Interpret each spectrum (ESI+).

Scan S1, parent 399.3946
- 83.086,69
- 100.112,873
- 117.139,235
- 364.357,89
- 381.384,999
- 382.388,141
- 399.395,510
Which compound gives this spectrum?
Ion C24H51N2O2+, likely [M+H]+ of C24H50N2O2; structure open. Likely class: Fatty Acyls. Estimated probability 1.00. RT 331 s.
Ranked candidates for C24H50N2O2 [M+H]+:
N-(6-aminohexyl)-12-hydroxyoctadecanamide, CCCCCCC(O)CCCCCCCCCCC(=O)NCCCCCCN 30%
CCCCCCCCCCCCCCCC(O)CC(=O)NCCCCCCN (in silico) 4%
CCCCCCCCC(O)CCCCCCCCC(=O)NCCCCCCN (in silico) 3%
none of these 63%
Peak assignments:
m/z 83.086 C6H11+
m/z 100.112 C6H14N+
m/z 117.139 C6H17N2+
m/z 364.357 C24H46NO+ (loss of H2O + NH3)
m/z 381.384 C24H49N2O+ (loss of H2O)
m/z 399.395 precursor

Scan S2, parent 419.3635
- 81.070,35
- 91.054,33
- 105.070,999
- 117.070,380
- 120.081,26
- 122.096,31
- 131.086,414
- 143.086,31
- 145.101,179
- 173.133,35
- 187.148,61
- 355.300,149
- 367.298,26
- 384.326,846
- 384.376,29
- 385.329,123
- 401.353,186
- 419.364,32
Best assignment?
Ion C26H47N2O2+, likely [M+H]+ of C26H46N2O2; structure open. Estimated probability 0.85. RT 334 s.
Peak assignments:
m/z 105.070 C8H9+
m/z 117.070 C9H9+
m/z 131.086 C10H11+
m/z 145.101 C11H13+
m/z 187.148 C14H19+
m/z 355.300 C25H39O+ (loss of CH8N2O)
m/z 384.326 C26H42NO+ (loss of H2O + NH3)
m/z 401.353 C26H45N2O+ (loss of H2O)
m/z 419.364 precursor

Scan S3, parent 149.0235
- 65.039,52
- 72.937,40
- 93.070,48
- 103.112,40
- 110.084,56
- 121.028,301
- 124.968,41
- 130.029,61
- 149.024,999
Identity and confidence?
Composition C8H5O3+; not identified further. Estimated probability 0.94. RT 345 s.
Peak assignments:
m/z 65.039 C5H5+ (loss of C3O3)
m/z 121.028 C7H5O2+ (loss of CO)
m/z 149.024 precursor

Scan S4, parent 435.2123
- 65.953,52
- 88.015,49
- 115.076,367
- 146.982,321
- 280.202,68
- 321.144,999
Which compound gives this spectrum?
Ion C18H37NaO8P+, likely [M+Na]+ of C18H37O8P; structure open. Likely class: Organic phosphoric acids and derivatives. Estimated probability 0.96. RT 373 s.
Ranked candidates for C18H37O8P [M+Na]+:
bis(2-butoxyethyl) 2-(4-oxobutoxy)ethyl phosphate, CCCCOCCOP(=O)(OCCOCCCC)OCCOCCCC=O 11%
CCCCOCCOP(=O)(OCCOCCCC)OCCOC(=O)CCC (in silico) 8%
CCCCOCCOP(=O)(OCCOCCCC)OCCOC(=O)C(C)C (in silico) 3%
none of these 78%
Peak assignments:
m/z 115.076 C6H11O2+
m/z 146.982 C2H5NaO4P+
m/z 321.144 C12H27NaO6P+

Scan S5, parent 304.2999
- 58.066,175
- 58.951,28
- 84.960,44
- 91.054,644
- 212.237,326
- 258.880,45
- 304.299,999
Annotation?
[M]+ of C21H38N: Benzododecinium, CCCCCCCCCCCC[N+](C)(C)Cc1ccccc1, or an isomer much like it. Likely class: Benzene and substituted derivatives. Estimated probability 0.96. RT 378 s.
Ranked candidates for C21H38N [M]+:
Benzododecinium, CCCCCCCCCCCC[N+](C)(C)Cc1ccccc1 96%
none of these 4%
Peak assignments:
m/z 58.066 C3H8N+
m/z 91.054 C7H7+
m/z 212.237 C14H30N+ (loss of C7H8)
m/z 304.299 precursor

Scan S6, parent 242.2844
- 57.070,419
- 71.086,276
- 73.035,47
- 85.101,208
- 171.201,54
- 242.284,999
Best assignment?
Composition C16H36N+; not identified further. Likely class: Organonitrogen compounds. Estimated probability 1.00. RT 396 s.
Peak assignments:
m/z 57.070 C4H9+
m/z 71.086 C5H11+
m/z 85.101 C6H13+
m/z 242.284 precursor

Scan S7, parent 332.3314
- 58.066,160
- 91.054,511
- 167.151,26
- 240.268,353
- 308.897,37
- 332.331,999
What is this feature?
[M]+ of C23H42N: Benzyl-dimethyl-tetradecylammonium, CCCCCCCCCCCCCC[N+](C)(C)Cc1ccccc1, or an isomer much like it. Likely class: Benzene and substituted derivatives. Estimated probability 0.96. RT 423 s.
Ranked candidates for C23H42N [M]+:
Benzyl-dimethyl-tetradecylammonium, CCCCCCCCCCCCCC[N+](C)(C)Cc1ccccc1 96%
none of these 4%
Peak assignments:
m/z 58.066 C3H8N+
m/z 91.054 C7H7+
m/z 240.268 C16H34N+ (loss of C7H8)
m/z 332.331 precursor

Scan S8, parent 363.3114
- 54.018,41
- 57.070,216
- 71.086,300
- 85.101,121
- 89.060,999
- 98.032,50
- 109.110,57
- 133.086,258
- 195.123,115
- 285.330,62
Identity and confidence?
Formula C20H42O5, ion [M+H]+. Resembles 3,6,9,12-Tetraoxatetracosan-1-ol (CCCCCCCCCCCCOCCOCCOCCOCCO) but not peak for peak; possibly an isomer. Chain isomers are possible. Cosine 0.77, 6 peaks. RT 430 s.
Peak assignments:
m/z 57.070 C4H9+
m/z 71.086 C5H11+
m/z 85.101 C6H13+
m/z 195.123 C8H19O5+

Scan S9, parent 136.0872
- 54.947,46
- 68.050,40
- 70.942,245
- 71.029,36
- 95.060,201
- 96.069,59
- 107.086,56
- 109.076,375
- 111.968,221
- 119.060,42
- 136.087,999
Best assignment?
Composition C7H10N3+; not identified further. Estimated probability 1.00. RT 440 s.
Peak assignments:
m/z 68.050 C4H6N+ (loss of C3H4N2)
m/z 95.060 C5H7N2+ (loss of C2H3N)
m/z 109.076 C6H9N2+ (loss of HCN)
m/z 119.060 C7H7N2+ (loss of NH3)
m/z 136.087 precursor

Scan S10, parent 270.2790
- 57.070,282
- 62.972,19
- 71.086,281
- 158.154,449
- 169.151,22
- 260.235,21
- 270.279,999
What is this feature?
Ion C17H36NO+, likely [M+H]+ of C17H35NO; structure open. Estimated probability 0.97. RT 471 s.
Ranked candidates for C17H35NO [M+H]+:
N,N-bis(2-ethylhexyl)formamide, CCCCC(CC)CN(C=O)CC(CC)CCCC 28%
N,N-dioctylformamide, CCCCCCCCN(C=O)CCCCCCCC 6%
N-octylnonanamide, CCCCCCCCNC(=O)CCCCCCCC 4%
none of these 62%
Peak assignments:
m/z 57.070 C4H9+
m/z 71.086 C5H11+
m/z 158.154 C9H20NO+
m/z 270.279 precursor

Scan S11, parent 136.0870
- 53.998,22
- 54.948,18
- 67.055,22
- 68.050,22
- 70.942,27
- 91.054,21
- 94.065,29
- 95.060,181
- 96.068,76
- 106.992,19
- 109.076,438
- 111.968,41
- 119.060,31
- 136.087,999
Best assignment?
Composition C7H10N3+; not identified further. Estimated probability 1.00. RT 509 s.
Peak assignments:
m/z 67.055 C5H7+ (loss of C2H3N3)
m/z 68.050 C4H6N+ (loss of C3H4N2)
m/z 94.065 C6H8N+ (loss of CH2N2)
m/z 95.060 C5H7N2+ (loss of C2H3N)
m/z 109.076 C6H9N2+ (loss of HCN)
m/z 119.060 C7H7N2+ (loss of NH3)
m/z 136.087 precursor

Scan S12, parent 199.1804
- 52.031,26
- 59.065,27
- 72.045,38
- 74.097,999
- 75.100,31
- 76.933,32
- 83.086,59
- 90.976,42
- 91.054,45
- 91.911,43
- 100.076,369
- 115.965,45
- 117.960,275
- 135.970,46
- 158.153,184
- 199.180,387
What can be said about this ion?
Ion C11H23N2O+, likely [M+H]+ of C11H22N2O; structure open. Likely class: Organic carbonic acids and derivatives. Estimated probability 0.94. RT 533 s.
Ranked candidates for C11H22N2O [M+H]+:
3-cyclohexyl-1,1-diethylurea, CCN(CC)C(=O)NC1CCCCC1 38%
none of these 62%
Peak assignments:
m/z 74.097 C4H12N+
m/z 83.086 C6H11+
m/z 91.054 C7H7+
m/z 100.076 C5H10NO+ (loss of C6H13N)
m/z 158.153 C9H20NO+ (loss of C2H3N)
m/z 199.180 precursor

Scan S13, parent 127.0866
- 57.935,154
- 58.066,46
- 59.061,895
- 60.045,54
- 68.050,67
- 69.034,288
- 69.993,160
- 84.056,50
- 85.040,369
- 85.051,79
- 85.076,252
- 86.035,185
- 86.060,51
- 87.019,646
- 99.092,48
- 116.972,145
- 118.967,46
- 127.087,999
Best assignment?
Ion C6H11N2O+, likely [M+H]+ of C6H10N2O; structure open. Estimated probability 0.92. RT 544 s.
Ranked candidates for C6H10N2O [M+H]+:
2,4-dimethyl-4,5-dihydro-1H-pyrimidin-6-one, CC1=NC(C)CC(=O)N1 50%
none of these 50%
Peak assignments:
m/z 58.066 C3H8N+ (loss of C3H3NO)
m/z 59.061 C2H7N2+ (loss of C4H4O)
m/z 60.045 C2H6NO+ (loss of C4H5N)
m/z 68.050 C4H6N+ (loss of C2H5NO)
m/z 69.034 C4H5O+ (loss of C2H6N2)
m/z 85.040 C3H5N2O+ (loss of C3H6)
m/z 85.076 C4H9N2+ (loss of C2H2O)
m/z 86.060 C4H8NO+ (loss of C2H3N)
m/z 99.092 C5H11N2+ (loss of CO)
m/z 127.087 precursor

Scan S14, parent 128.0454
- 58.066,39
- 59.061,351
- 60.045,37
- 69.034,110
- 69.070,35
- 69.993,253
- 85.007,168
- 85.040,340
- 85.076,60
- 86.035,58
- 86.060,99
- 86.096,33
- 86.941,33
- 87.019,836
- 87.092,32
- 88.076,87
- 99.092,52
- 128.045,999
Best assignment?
Composition C4H6N3O2+; not identified further. Estimated probability 1.00. RT 547 s.
Peak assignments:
m/z 60.045 C2H6NO+ (loss of C2N2O)
m/z 69.993 C2NO2+ (loss of C2H6N2)
m/z 85.040 C3H5N2O+ (loss of HNCO)
m/z 87.019 C2H3N2O2+ (loss of C2H3N)
m/z 128.045 precursor

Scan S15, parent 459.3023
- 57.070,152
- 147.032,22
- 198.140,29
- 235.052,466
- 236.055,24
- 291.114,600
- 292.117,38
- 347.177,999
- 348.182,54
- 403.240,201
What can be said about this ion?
Ion C28H44O3P+, likely [M+H]+ of C28H43O3P; structure open. Likely class: Benzene and substituted derivatives. Estimated probability 0.91. RT 549 s.
Ranked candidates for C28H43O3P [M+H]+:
bis(2,4-ditert-butylphenyl) hydrogen phosphite, CC(C)(C)c1ccc(OP(O)Oc2ccc(C(C)(C)C)cc2C(C)(C)C)c(C(C)(C)C)c1 49%
bis(3,5-ditert-butylphenyl) hydrogen phosphite, CC(C)(C)c1cc(OP(O)Oc2cc(C(C)(C)C)cc(C(C)(C)C)c2)cc(C(C)(C)C)c1 3%
bis(3,4-ditert-butylphenyl) hydrogen phosphite, CC(C)(C)c1ccc(OP(O)Oc2ccc(C(C)(C)C)c(C(C)(C)C)c2)cc1C(C)(C)C 3%
none of these 45%
Peak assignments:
m/z 57.070 C4H9+
m/z 235.052 C12H12O3P+
m/z 291.114 C16H20O3P+
m/z 347.177 C20H28O3P+
m/z 403.240 C24H36O3P+ (loss of C4H8)

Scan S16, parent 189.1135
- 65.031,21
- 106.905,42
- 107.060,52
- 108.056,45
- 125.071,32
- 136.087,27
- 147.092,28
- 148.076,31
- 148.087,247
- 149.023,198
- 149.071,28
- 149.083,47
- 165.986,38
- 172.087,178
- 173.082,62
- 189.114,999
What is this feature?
Composition C10H13N4+; not identified further. Estimated probability 0.92. RT 550 s.
Peak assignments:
m/z 107.060 C6H7N2+ (loss of C4H6N2)
m/z 108.056 C5H6N3+ (loss of C5H7N)
m/z 136.087 C7H10N3+ (loss of C3H3N)
m/z 147.092 C9H11N2+ (loss of CH2N2)
m/z 148.087 C8H10N3+ (loss of C2H3N)
m/z 149.083 C7H9N4+ (loss of C3H4)
m/z 172.087 C10H10N3+ (loss of NH3)
m/z 173.082 C9H9N4+ (loss of CH4)
m/z 189.114 precursor

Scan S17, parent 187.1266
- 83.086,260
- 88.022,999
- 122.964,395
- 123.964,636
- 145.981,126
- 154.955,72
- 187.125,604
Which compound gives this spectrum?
Not annotated. RT 551 s.

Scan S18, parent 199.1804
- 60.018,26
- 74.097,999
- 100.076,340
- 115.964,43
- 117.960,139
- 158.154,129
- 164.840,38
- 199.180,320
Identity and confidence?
Ion C11H23N2O+, likely [M+H]+ of C11H22N2O; structure open. Likely class: Organic carbonic acids and derivatives. Estimated probability 0.99. RT 563 s.
Ranked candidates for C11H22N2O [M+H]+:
3-cyclohexyl-1,1-diethylurea, CCN(CC)C(=O)NC1CCCCC1 35%
none of these 65%
Peak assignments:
m/z 74.097 C4H12N+
m/z 100.076 C5H10NO+ (loss of C6H13N)
m/z 158.154 C9H20NO+ (loss of C2H3N)
m/z 199.180 precursor

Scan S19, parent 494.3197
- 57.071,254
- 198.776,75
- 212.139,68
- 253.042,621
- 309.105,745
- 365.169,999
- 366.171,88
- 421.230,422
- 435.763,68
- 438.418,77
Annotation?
Not annotated. RT 569 s.

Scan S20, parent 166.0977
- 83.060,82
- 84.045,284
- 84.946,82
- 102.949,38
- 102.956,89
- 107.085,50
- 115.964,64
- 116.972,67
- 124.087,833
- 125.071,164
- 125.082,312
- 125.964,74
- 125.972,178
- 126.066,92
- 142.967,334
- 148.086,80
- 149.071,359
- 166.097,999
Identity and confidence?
Composition C8H12N3O+; not identified further. Estimated probability 0.93. RT 574 s.
Peak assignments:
m/z 83.060 C4H7N2+ (loss of C4H5NO)
m/z 84.045 C4H6NO+ (loss of C4H6N2)
m/z 124.087 C6H10N3+ (loss of C2H2O)
m/z 125.071 C6H9N2O+ (loss of C2H3N)
m/z 126.066 C5H8N3O+ (loss of C3H4)
m/z 148.086 C8H10N3+ (loss of H2O)
m/z 149.071 C8H9N2O+ (loss of NH3)
m/z 166.097 precursor

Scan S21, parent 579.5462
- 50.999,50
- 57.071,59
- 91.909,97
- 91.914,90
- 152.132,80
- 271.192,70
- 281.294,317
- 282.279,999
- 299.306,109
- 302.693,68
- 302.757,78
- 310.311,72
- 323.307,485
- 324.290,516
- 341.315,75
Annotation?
Ion C36H71N2O3+, likely [M+H]+ of C36H70N2O3; structure open. Likely class: Fatty Acyls. Estimated probability 0.94. RT 583 s.
Ranked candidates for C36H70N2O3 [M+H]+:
CCCCCCCCCCCCCCCC(=O)NCCN(C(C)=O)C(=O)CCCCCCCCCCCCCCC (in silico) 22%
none of these 78%
Peak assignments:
m/z 57.071 C4H9+
m/z 282.279 C18H36NO+
m/z 299.306 C18H39N2O+
m/z 310.311 C20H40NO+
m/z 323.307 C20H39N2O+
m/z 324.290 C20H38NO2+

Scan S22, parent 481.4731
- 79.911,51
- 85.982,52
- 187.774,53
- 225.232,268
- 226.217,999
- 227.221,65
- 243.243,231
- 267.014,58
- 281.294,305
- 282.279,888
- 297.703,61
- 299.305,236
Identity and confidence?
Ion C30H61N2O2+, likely [M+H]+ of C30H60N2O2; structure open. Estimated probability 0.95. RT 586 s.
Ranked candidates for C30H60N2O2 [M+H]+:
CCCCCCCCCCCCCCCC(=O)NCCNC(=O)CCCCCCCCCCC (in silico) 18%
none of these 82%
Peak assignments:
m/z 225.232 C14H29N2+
m/z 226.217 C14H28NO+
m/z 243.243 C14H31N2O+
m/z 281.294 C18H37N2+
m/z 282.279 C18H36NO+
m/z 299.305 C18H39N2O+

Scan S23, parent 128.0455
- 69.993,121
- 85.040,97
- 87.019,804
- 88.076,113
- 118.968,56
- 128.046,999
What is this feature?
Composition C4H6N3O2+; not identified further. Estimated probability 1.00. RT 589 s.
Peak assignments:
m/z 69.993 C2NO2+ (loss of C2H6N2)
m/z 85.040 C3H5N2O+ (loss of HNCO)
m/z 87.019 C2H3N2O2+ (loss of C2H3N)
m/z 128.046 precursor

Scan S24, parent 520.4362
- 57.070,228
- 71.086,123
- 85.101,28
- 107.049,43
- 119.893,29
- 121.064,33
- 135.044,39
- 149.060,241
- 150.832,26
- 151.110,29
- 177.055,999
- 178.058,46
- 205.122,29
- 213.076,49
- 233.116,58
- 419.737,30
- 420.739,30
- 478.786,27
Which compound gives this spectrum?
Ion C32H58NO4+, likely [M+NH4]+ of C32H54O4; structure open. Estimated probability 0.94. RT 604 s.
Peak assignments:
m/z 57.070 C4H9+
m/z 71.086 C5H11+
m/z 107.049 C7H7O+
m/z 149.060 C9H9O2+
m/z 177.055 C10H9O3+
m/z 233.116 C14H17O3+

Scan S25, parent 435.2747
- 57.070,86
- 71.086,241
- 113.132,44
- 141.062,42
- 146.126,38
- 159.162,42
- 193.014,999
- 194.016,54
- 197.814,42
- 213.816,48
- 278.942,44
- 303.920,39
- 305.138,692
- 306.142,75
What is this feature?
Ion C25H39O6+, likely [M+H]+ of C25H38O6; structure open. Likely class: Benzene and substituted derivatives. Estimated probability 0.97. RT 610 s.
Ranked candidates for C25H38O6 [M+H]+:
2,5-bis(2-ethylhexoxycarbonyl)benzoic acid, CCCCC(CC)COC(=O)c1ccc(C(=O)OCC(CC)CCCC)c(C(=O)O)c1 10%
2,4-Di-(2-ethylhexyl) trimellitate, CCCCC(CC)COC(=O)c1ccc(C(=O)O)c(C(=O)OCC(CC)CCCC)c1 6%
3,4-bis(2-ethylhexoxycarbonyl)benzoic acid, CCCCC(CC)COC(=O)c1ccc(C(=O)O)cc1C(=O)OCC(CC)CCCC 6%
2,5-bis(octoxycarbonyl)benzoic acid, CCCCCCCCOC(=O)c1ccc(C(=O)OCCCCCCCC)c(C(=O)O)c1 4%
none of these 74%
Peak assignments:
m/z 57.070 C4H9+
m/z 71.086 C5H11+
m/z 113.132 C8H17+
m/z 193.014 C9H5O5+
m/z 305.138 C17H21O5+

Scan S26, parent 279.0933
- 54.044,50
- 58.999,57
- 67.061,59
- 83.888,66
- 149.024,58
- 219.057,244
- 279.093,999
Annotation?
No confident match or formula. RT 617 s.

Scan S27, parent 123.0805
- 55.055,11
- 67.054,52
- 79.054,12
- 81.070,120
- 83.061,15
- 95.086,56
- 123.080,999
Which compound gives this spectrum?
Ion C8H11O+, likely [M+H]+ of C8H10O; structure open. Likely class: Phenols. Estimated probability 0.99. RT 657 s.
Ranked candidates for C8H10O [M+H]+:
3,4-Xylenol, Cc1ccc(O)cc1C 8%
2,6-Xylenol, Cc1cccc(C)c1O 6%
4-Ethylphenol, CCc1ccc(O)cc1 5%
2,4-dimethylphenol, Cc1ccc(O)c(C)c1 4%
2,3-dimethylphenol, Cc1cccc(O)c1C 4%
none of these 73%
Peak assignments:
m/z 55.055 C4H7+ (loss of C4H4O)
m/z 67.054 C5H7+ (loss of C3H4O)
m/z 79.054 C6H7+ (loss of C2H4O)
m/z 81.070 C6H9+ (loss of C2H2O)
m/z 95.086 C7H11+ (loss of CO)
m/z 123.080 precursor

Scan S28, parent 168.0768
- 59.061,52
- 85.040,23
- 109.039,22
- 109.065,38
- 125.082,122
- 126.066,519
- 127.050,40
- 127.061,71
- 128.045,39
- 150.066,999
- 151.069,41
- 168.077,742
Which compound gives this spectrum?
Composition C7H10N3O2+; not identified further. Estimated probability 1.00. RT 701 s.
Peak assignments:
m/z 59.061 C2H7N2+
m/z 126.066 C5H8N3O+ (loss of C2H2O)
m/z 127.050 C5H7N2O2+ (loss of C2H3N)
m/z 150.066 C7H8N3O+ (loss of H2O)
m/z 168.077 precursor

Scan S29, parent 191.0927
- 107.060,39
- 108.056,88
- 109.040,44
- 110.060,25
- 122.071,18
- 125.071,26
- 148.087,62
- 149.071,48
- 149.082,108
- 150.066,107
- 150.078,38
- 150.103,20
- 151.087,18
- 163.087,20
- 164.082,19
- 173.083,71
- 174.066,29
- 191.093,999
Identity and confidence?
Composition C9H11N4O+; not identified further. Estimated probability 1.00. RT 702 s.
Peak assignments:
m/z 107.060 C6H7N2+ (loss of C3H4N2O)
m/z 108.056 C5H6N3+ (loss of C4H5NO)
m/z 109.040 C5H5N2O+ (loss of C4H6N2)
m/z 122.071 C6H8N3+ (loss of C3H3NO)
m/z 125.071 C6H9N2O+ (loss of C3H2N2)
m/z 148.087 C8H10N3+ (loss of HNCO)
m/z 149.071 C8H9N2O+ (loss of CH2N2)
m/z 149.082 C7H9N4+ (loss of C2H2O)
m/z 150.066 C7H8N3O+ (loss of C2H3N)
m/z 151.087 C8H11N2O+ (loss of CN2)
m/z 164.082 C8H10N3O+ (loss of HCN)
m/z 173.083 C9H9N4+ (loss of H2O)
m/z 174.066 C9H8N3O+ (loss of NH3)
m/z 191.093 precursor

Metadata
Instrument: Q Exactive
Preparation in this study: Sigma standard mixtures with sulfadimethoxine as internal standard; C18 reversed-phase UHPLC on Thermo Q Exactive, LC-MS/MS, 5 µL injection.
This injection: method: C18 reversed-phase UHPLC, Q Exactive, LC-MS/MS; run type: standard; material: Sigma chemical standard mixture
Title: ONR - Primary - Standards
Keywords: metabolomics, ONR, SEED, Standards
